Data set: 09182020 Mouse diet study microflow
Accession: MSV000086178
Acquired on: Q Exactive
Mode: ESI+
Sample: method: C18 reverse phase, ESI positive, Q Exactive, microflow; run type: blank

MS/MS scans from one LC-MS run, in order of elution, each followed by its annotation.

Scan(id=1, precursor=295.2267, charge="1+", retention_time_s=400, mz=[79.055, 81.071, 83.086, 93.070, 95.050, 95.086, 97.065, 97.102, 99.045, 105.070, 107.086, 109.065, 109.102, 111.081, 119.086, 121.101, 123.042, 123.081, 123.117, 125.097, 133.101, 135.117, 137.058, 137.096, 147.117, 149.133, 151.112, 161.133, 163.148, 179.068, 179.106, 181.084, 237.110, 254.023, 277.216, 295.227], intensity=[21, 46, 37, 36, 25, 72, 33, 31, 21, 28, 45, 22, 76, 21, 30, 46, 45, 74, 41, 20, 28, 30, 19, 37, 19, 44, 34, 27, 17, 16, 20, 20, 37, 23, 100, 53], ann=["C6H7+", "C6H9+", "C6H11+", "C7H9+", "C6H7O+", "C7H11+", "C6H9O+ (loss of C12H22O2)", "C7H13+ (loss of C11H18O3)", "C5H7O2+ (loss of C13H24O)", "C8H9+ (loss of C10H22O3)", "C8H11+ (loss of C10H20O3)", "C7H9O+ (loss of C11H22O2)", "C8H13+ (loss of C10H18O3)", "C7H11O+ (loss of C11H20O2)", "C9H11+ (loss of C9H20O3)", "", "", "", "", "", "C10H13+ (loss of C8H18O3)", "", "", "", "C11H15+ (loss of C7H16O3)", "C11H17+ (loss of C7H14O3)", "C10H15O+ (loss of C8H16O2)", "C12H17+ (loss of C6H14O3)", "C12H19+ (loss of C6H12O3)", "", "", "", "", "", "C18H29O2+ (loss of H2O)", "C18H31O3+ precursor"])
Annotation: Composition C18H31O3+; not identified further.

Scan(id=2, precursor=281.2474, charge="1+", retention_time_s=403, mz=[81.071, 83.086, 93.070, 95.086, 97.065, 97.102, 99.081, 105.070, 107.086, 109.065, 109.102, 111.081, 111.117, 113.060, 119.086, 121.101, 123.081, 123.117, 125.096, 133.101, 135.117, 137.096, 137.133, 147.117, 149.133, 151.148, 161.133, 163.148, 165.128, 175.112, 175.148, 189.164, 223.095, 245.227, 263.237, 281.245], intensity=[70, 83, 22, 91, 25, 69, 23, 20, 40, 24, 100, 21, 31, 26, 29, 56, 75, 79, 20, 39, 35, 36, 24, 33, 38, 19, 29, 25, 18, 17, 23, 18, 20, 52, 44, 31], ann=["C6H9+", "C6H11+ (loss of C12H22O2)", "C7H9+ (loss of C11H24O2)", "C7H11+ (loss of C11H22O2)", "C6H9O+ (loss of C12H24O)", "C7H13+ (loss of C11H20O2)", "C6H11O+ (loss of C12H22O)", "C8H9+ (loss of C10H24O2)", "C8H11+ (loss of C10H22O2)", "C7H9O+ (loss of C11H24O)", "C8H13+ (loss of C10H20O2)", "C7H11O+ (loss of C11H22O)", "C8H15+ (loss of C10H18O2)", "C6H9O2+ (loss of C12H24)", "C9H11+ (loss of C9H22O2)", "", "", "", "", "C10H13+ (loss of C8H20O2)", "", "", "C10H17+ (loss of C8H16O2)", "C11H15+ (loss of C7H18O2)", "C11H17+ (loss of C7H16O2)", "C11H19+ (loss of C7H14O2)", "", "C12H19+ (loss of C6H14O2)", "C11H17O+ (loss of C7H16O)", "", "", "", "", "C18H29+ (loss of 2 H2O)", "C18H31O+ (loss of H2O)", ""])
Annotation: Composition C18H33O2+; not identified further.

Scan(id=3, precursor=269.2473, charge="1+", retention_time_s=405, mz=[81.070, 83.086, 85.065, 93.070, 95.086, 97.065, 97.102, 99.081, 107.086, 109.102, 111.081, 111.117, 121.101, 123.081, 123.117, 125.096, 127.112, 135.117, 137.133, 141.127, 149.133, 151.148, 153.127, 163.148, 165.091, 165.164, 167.143, 172.990, 177.164, 181.084, 191.180, 193.195, 228.232, 233.226, 251.237, 269.247], intensity=[20, 24, 9, 7, 50, 6, 22, 14, 24, 100, 5, 28, 31, 10, 79, 8, 41, 27, 32, 6, 50, 27, 5, 29, 4, 23, 10, 5, 15, 4, 28, 5, 70, 40, 8, 49], ann=["C6H9+ (loss of C11H24O2)", "C6H11+ (loss of C11H22O2)", "C5H9O+ (loss of C12H24O)", "C7H9+ (loss of C10H24O2)", "C7H11+ (loss of C10H22O2)", "C6H9O+ (loss of C11H24O)", "C7H13+ (loss of C10H20O2)", "C6H11O+ (loss of C11H22O)", "C8H11+ (loss of C9H22O2)", "C8H13+ (loss of C9H20O2)", "C7H11O+ (loss of C10H22O)", "C8H15+ (loss of C9H18O2)", "", "", "", "", "C8H15O+ (loss of C9H18O)", "", "C10H17+ (loss of C7H16O2)", "C9H17O+ (loss of C8H16O)", "", "C11H19+ (loss of C6H14O2)", "C10H17O+ (loss of C7H16O)", "", "", "C12H21+ (loss of C5H12O2)", "C11H19O+ (loss of C6H14O)", "", "", "", "C14H23+ (loss of C3H10O2)", "C14H25+ (loss of C3H8O2)", "", "C17H29+ (loss of 2 H2O)", "C17H31O+ (loss of H2O)", "C17H33O2+ precursor"])
Annotation: Composition C17H33O2+; not identified further.

Scan(id=4, precursor=251.2367, charge="1+", retention_time_s=409, mz=[81.071, 83.050, 83.086, 93.071, 95.086, 97.065, 97.102, 107.086, 109.065, 109.102, 111.044, 121.102, 123.081, 123.117, 125.060, 135.117, 137.096, 149.133, 151.148, 153.055, 153.128, 163.111, 167.107, 169.159, 187.007, 187.026, 187.116, 191.143, 193.084, 193.122, 205.122, 209.117, 210.021, 233.117, 233.226, 251.237], intensity=[33, 12, 19, 13, 63, 17, 11, 15, 13, 42, 14, 32, 38, 24, 42, 20, 11, 11, 9, 11, 10, 11, 13, 54, 20, 13, 10, 9, 44, 10, 18, 10, 16, 18, 9, 100], ann=["C6H9+ (loss of C11H22O)", "C5H7O+ (loss of C12H24)", "C6H11+ (loss of C11H20O)", "C7H9+ (loss of C10H22O)", "C7H11+ (loss of C10H20O)", "C6H9O+ (loss of C11H22)", "C7H13+ (loss of C10H18O)", "C8H11+ (loss of C9H20O)", "C7H9O+ (loss of C10H22)", "C8H13+ (loss of C9H18O)", "", "", "", "", "", "", "", "C11H17+ (loss of C6H14O)", "C11H19+ (loss of C6H12O)", "", "C10H17O+ (loss of C7H14)", "", "", "C11H21O+ (loss of C6H10)", "", "", "", "", "", "", "", "", "", "", "", "C17H31O+ precursor"])
Annotation: Composition C17H31O+; not identified further.

Scan(id=5, precursor=339.2891, charge="1+", retention_time_s=413, mz=[81.071, 83.086, 93.070, 95.086, 97.065, 97.102, 107.086, 109.065, 109.102, 111.081, 111.117, 113.060, 121.101, 123.042, 123.081, 123.117, 125.096, 127.112, 135.117, 137.058, 137.096, 137.132, 139.112, 149.133, 151.112, 151.148, 161.132, 163.148, 179.143, 191.180, 209.079, 298.311, 298.347, 303.268, 321.279, 339.287], intensity=[25, 26, 13, 59, 17, 21, 24, 11, 100, 21, 14, 16, 37, 12, 30, 56, 14, 14, 17, 27, 35, 22, 15, 30, 12, 46, 10, 15, 11, 15, 42, 16, 16, 15, 92, 10], ann=["C6H9+", "C6H11+", "C7H9+", "C7H11+", "C6H9O+", "C7H13+", "C8H11+", "C7H9O+", "C8H13+", "C7H11O+", "C8H15+", "C6H9O2+", "", "", "", "", "", "C8H15O+", "", "", "", "C10H17+", "C9H15O+", "C11H17+ (loss of C10H22O3)", "C10H15O+ (loss of C11H24O2)", "C11H19+ (loss of C10H20O3)", "C12H17+ (loss of C9H22O3)", "C12H19+ (loss of C9H20O3)", "C12H19O+ (loss of C9H20O2)", "C14H23+ (loss of C7H16O3)", "", "", "", "", "C21H37O2+ (loss of H2O)", "C21H39O3+ precursor"])
Annotation: Composition C21H39O3+; not identified further.

Scan(id=6, precursor=254.2474, charge="1+", retention_time_s=417, mz=[81.071, 83.086, 86.060, 93.070, 95.086, 97.065, 97.102, 100.076, 107.086, 109.101, 111.081, 111.117, 114.092, 121.102, 123.042, 123.080, 123.117, 124.045, 124.084, 125.096, 128.107, 135.117, 137.058, 138.061, 139.112, 149.133, 163.148, 172.989, 176.115, 177.164, 196.105, 213.022, 219.211, 237.221, 238.999, 254.248], intensity=[24, 49, 7, 11, 23, 19, 29, 15, 16, 26, 16, 12, 14, 22, 15, 11, 14, 12, 7, 11, 8, 22, 6, 9, 8, 18, 9, 9, 6, 6, 6, 11, 30, 31, 9, 100], ann=["C6H9+ (loss of C10H23NO)", "C6H11+ (loss of C10H21NO)", "C4H8NO+ (loss of C12H24)", "C7H9+ (loss of C9H23NO)", "C7H11+ (loss of C9H21NO)", "C6H9O+ (loss of C10H23N)", "C7H13+ (loss of C9H19NO)", "C5H10NO+ (loss of C11H22)", "C8H11+ (loss of C8H21NO)", "C8H13+ (loss of C8H19NO)", "C7H11O+ (loss of C9H21N)", "C8H15+ (loss of C8H17NO)", "C6H12NO+ (loss of C10H20)", "", "", "", "", "", "", "", "C7H14NO+ (loss of C9H18)", "", "", "", "C9H15O+ (loss of C7H17N)", "", "", "", "", "C13H21+ (loss of C3H11NO)", "", "", "C16H27+ (loss of H2O + NH3)", "C16H29O+ (loss of NH3)", "", "C16H32NO+ precursor"])
Annotation: Composition C16H32NO+; not identified further. Likely class: Fatty Acyls.

Scan(id=7, precursor=280.2632, charge="1+", retention_time_s=422, mz=[79.055, 81.071, 83.086, 91.055, 93.070, 95.086, 97.065, 97.102, 100.076, 105.070, 107.086, 109.102, 111.081, 111.117, 114.092, 119.086, 121.101, 123.117, 125.096, 128.107, 133.101, 135.117, 137.132, 142.123, 147.117, 149.133, 151.148, 161.133, 163.148, 165.164, 175.148, 179.180, 189.164, 245.226, 263.237, 280.263], intensity=[9, 76, 42, 10, 18, 89, 14, 37, 15, 16, 21, 65, 11, 10, 17, 20, 29, 33, 8, 15, 32, 24, 18, 11, 29, 22, 14, 26, 22, 17, 18, 15, 12, 81, 100, 76], ann=["C6H7+", "C6H9+ (loss of C12H25NO)", "C6H11+ (loss of C12H23NO)", "C7H7+ (loss of C11H27NO)", "C7H9+ (loss of C11H25NO)", "C7H11+ (loss of C11H23NO)", "C6H9O+ (loss of C12H25N)", "C7H13+ (loss of C11H21NO)", "C5H10NO+ (loss of C13H24)", "C8H9+ (loss of C10H25NO)", "C8H11+ (loss of C10H23NO)", "C8H13+ (loss of C10H21NO)", "C7H11O+ (loss of C11H23N)", "C8H15+ (loss of C10H19NO)", "C6H12NO+ (loss of C12H22)", "C9H11+ (loss of C9H23NO)", "", "", "", "C7H14NO+ (loss of C11H20)", "C10H13+ (loss of C8H21NO)", "", "C10H17+ (loss of C8H17NO)", "C8H16NO+ (loss of C10H18)", "C11H15+ (loss of C7H19NO)", "C11H17+ (loss of C7H17NO)", "C11H19+ (loss of C7H15NO)", "", "C12H19+ (loss of C6H15NO)", "C12H21+ (loss of C6H13NO)", "", "C13H23+ (loss of C5H11NO)", "", "C18H29+ (loss of H2O + NH3)", "C18H31O+ (loss of NH3)", "C18H34NO+ precursor"])
Annotation: Composition C18H34NO+; not identified further. Likely class: Fatty Acyls.

Scan(id=8, precursor=299.2577, charge="1+", retention_time_s=423, mz=[81.071, 83.086, 85.102, 93.070, 95.086, 97.065, 97.102, 107.086, 109.065, 109.102, 111.081, 111.117, 113.060, 119.086, 121.102, 123.081, 123.117, 133.101, 135.117, 137.096, 137.133, 141.128, 147.117, 149.132, 151.112, 151.148, 155.143, 161.133, 163.148, 175.148, 235.242, 245.227, 253.253, 263.237, 281.248, 299.258], intensity=[100, 68, 16, 20, 97, 27, 78, 30, 14, 77, 24, 39, 15, 20, 32, 31, 62, 30, 22, 17, 24, 37, 23, 24, 15, 17, 14, 24, 16, 20, 17, 59, 20, 51, 23, 57], ann=["C6H9+", "C6H11+", "C6H13+", "C7H9+", "C7H11+", "C6H9O+", "C7H13+", "C8H11+ (loss of C10H24O3)", "C7H9O+ (loss of C11H26O2)", "C8H13+ (loss of C10H22O3)", "C7H11O+ (loss of C11H24O2)", "C8H15+ (loss of C10H20O3)", "", "C9H11+ (loss of C9H24O3)", "", "", "", "C10H13+ (loss of C8H22O3)", "", "", "C10H17+ (loss of C8H18O3)", "C9H17O+ (loss of C9H18O2)", "C11H15+ (loss of C7H20O3)", "C11H17+ (loss of C7H18O3)", "C10H15O+ (loss of C8H20O2)", "C11H19+ (loss of C7H16O3)", "C10H19O+ (loss of C8H16O2)", "C12H17+ (loss of C6H18O3)", "C12H19+ (loss of C6H16O3)", "", "", "C18H29+ (loss of 3 H2O)", "", "C18H31O+ (loss of 2 H2O)", "C18H33O2+ (loss of H2O)", "C18H35O3+ precursor"])
Annotation: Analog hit: FA 18:2 | [M+H]+ | delta +18.0106 | +H2O. That gives C18H35O3+. Reads as water added: a hydrated form, or a less dehydrated ion of the same compound. The scaffold is a hypothesis.
